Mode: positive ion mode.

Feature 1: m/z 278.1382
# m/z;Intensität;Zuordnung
70.0660;6;C4H8N+
107.0498;100;C7H7O+
108.0451;12;C6H6NO+
112.0511;7;
122.0605;5;C7H8NO+
136.0397;7;C7H6NO2+
144.1024;4;C7H14NO2+
154.0503;20;C7H8NO3+
260.0851;5;
ID: Ion C15H20NO4+, likely [M+H]+ of C15H19NO4; structure open. (p = 0.83). Retention time: 6.5 min.
Candidates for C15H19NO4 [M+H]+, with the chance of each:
O=C(Cc1ccc(O)cc1)NC1(C(=O)O)CCCCC1: 0.06
CCCC=CC(=O)NC(Cc1ccc(O)cc1)C(=O)O (in silico): 0.05
something else: 0.89

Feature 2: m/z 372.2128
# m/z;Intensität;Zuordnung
70.0659;12;C4H8N+
72.0816;10;C4H10N+
84.0815;7;C5H10N+
86.0972;10;C5H12N+
116.0712;29;C5H10NO2+
129.1027;10;C6H13N2O+
130.0867;100;C6H12NO2+
158.1179;4;C8H16NO2+
215.1402;4;C10H19N2O3+
229.1556;39;C11H21N2O3+
240.1238;23;C12H18NO4+
355.1491;6;
ID: Ion C17H30N3O6+, likely [M+H]+ of C17H29N3O6; structure open. (p = 0.96). Retention time: 6.5 min.

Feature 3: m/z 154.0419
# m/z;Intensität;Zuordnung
91.0549;1;C7H7+ (loss of CH2ClN)
113.9643;1;
118.0656;18;C8H8N+ (loss of HCl)
119.0735;13;C8H9N+•
126.0919;2;
154.0420;100;C8H9ClN+ (precursor)
ID: Composition C8H9ClN+; not identified further. (p = 0.99). Retention time: 6.5 min.
Candidates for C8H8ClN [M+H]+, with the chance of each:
5-chloro-2,3-dihydro-1H-indole, Clc1ccc2c(c1)CCN2: 0.12
4-chloro-2,3-dihydro-1H-indole, Clc1cccc2c1CCN2: 0.08
7-chloro-2,3-dihydro-1H-indole, Clc1cccc2c1NCC2: 0.07
6-chloro-2,3-dihydro-1H-indole, Clc1ccc2c(c1)NCC2: 0.03
something else: 0.70

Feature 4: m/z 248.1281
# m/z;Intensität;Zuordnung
70.0660;12;C4H8N+
81.0343;100;C5H5O+
107.0497;4;C7H7O+
111.0447;14;C6H7O2+
121.0653;8;C8H9O+
201.0916;14;C13H13O2+ (loss of CH5NO)
218.1182;4;C13H16NO2+ (loss of CH2O)
230.0822;7;
230.1425;4;
248.1318;20;C14H18NO3+ (precursor)
ID: Composition C14H18NO3+; not identified further. (p = 1.00). Retention time: 6.5 min.

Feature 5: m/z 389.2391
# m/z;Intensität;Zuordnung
70.0660;35;C4H8N+
72.0816;27;C4H10N+
81.0343;75;C5H5O+
86.0972;100;C5H12N+
111.0446;19;C6H7O2+
116.0710;9;C5H10NO2+
129.1028;13;C6H13N2O+
132.1023;10;C6H14NO2+
144.1023;18;C7H14NO2+
152.0710;11;C8H10NO2+
166.0866;9;C9H12NO2+
178.0869;19;C10H12NO2+
196.0973;73;C10H14NO3+
215.1193;10;
244.0981;10;
261.1232;9;
269.1136;10;
292.1184;24;
341.1518;17;
343.1667;9;
345.1457;14;
371.1652;26;
ID: Composition C17H33N4O6+; not identified further. This ion alone may not settle the call. (p = 0.94). Retention time: 6.5 min.

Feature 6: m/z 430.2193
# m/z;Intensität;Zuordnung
70.0660;100;C4H8N+
72.0816;22;C4H10N+
84.0453;12;C4H6NO+
84.0816;12;C5H10N+
86.0972;41;C5H12N+
102.0557;10;C4H8NO2+
110.0717;12;C5H8N3+
116.0713;26;C5H10NO2+
136.0761;11;C8H10NO+
142.0867;11;C7H12NO2+
144.1023;10;C7H14NO2+
156.0391;22;
158.1181;85;C8H16NO2+
202.0448;24;
214.1079;57;C10H16NO4+
221.1282;11;
227.1033;26;C10H15N2O4+
245.1136;19;C10H17N2O5+
327.1929;42;C16H27N2O5+
336.1942;13;C17H26N3O4+ (loss of C2H6O4)
412.2063;20;
430.2191;24;C19H32N3O8+ (precursor)
ID: Ion C19H32N3O8+, likely [M+H]+ of C19H31N3O8; structure open. (p = 0.96). Retention time: 6.5 min.

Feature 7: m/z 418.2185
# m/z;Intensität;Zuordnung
70.0659;5;C4H8N+
86.0972;18;C5H12N+
144.1023;100;C7H14NO2+
257.1866;8;C13H25N2O3+
ID: Ion C18H32N3O8+, likely [M+H]+ of C18H31N3O8; structure open. (p = 0.92). Retention time: 6.5 min.

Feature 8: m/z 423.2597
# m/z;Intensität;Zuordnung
70.0660;100;C4H8N+
72.0816;14;C4H10N+
81.0342;10;C5H5O+
84.0815;7;C5H10N+
86.0972;34;C5H12N+
97.0293;8;C5H5O2+
110.0713;18;C5H8N3+
111.0444;8;C6H7O2+
116.0712;20;C5H10NO2+
126.0554;11;C6H8NO2+
156.0773;13;C6H10N3O2+
183.1499;46;C10H19N2O+
195.1130;11;C10H15N2O2+
208.0611;17;C10H10NO4+
211.1449;39;C11H19N2O2+
213.1241;81;C10H17N2O3+
244.1198;9;C11H18NO5+
245.1295;14;C14H17N2O2+
253.1303;8;C11H17N4O3+
310.1774;49;C15H24N3O4+
339.1560;20;
405.1733;9;
ID: Ion C21H35N4O5+, likely [M+H]+ of C21H34N4O5; structure open. (p = 1.00). Retention time: 6.5 min.

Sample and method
Source given for the study: cereal vinegar sediment (food)
Mass spectrometer: Q Exactive HF-X
Study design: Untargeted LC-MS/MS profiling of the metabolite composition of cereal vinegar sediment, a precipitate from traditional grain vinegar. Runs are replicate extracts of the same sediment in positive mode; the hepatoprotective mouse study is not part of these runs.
This injection: extract: 80% methanol; material: cereal vinegar sediment; method: positive mode, HSS T3, Q Exactive HF-X
Dataset: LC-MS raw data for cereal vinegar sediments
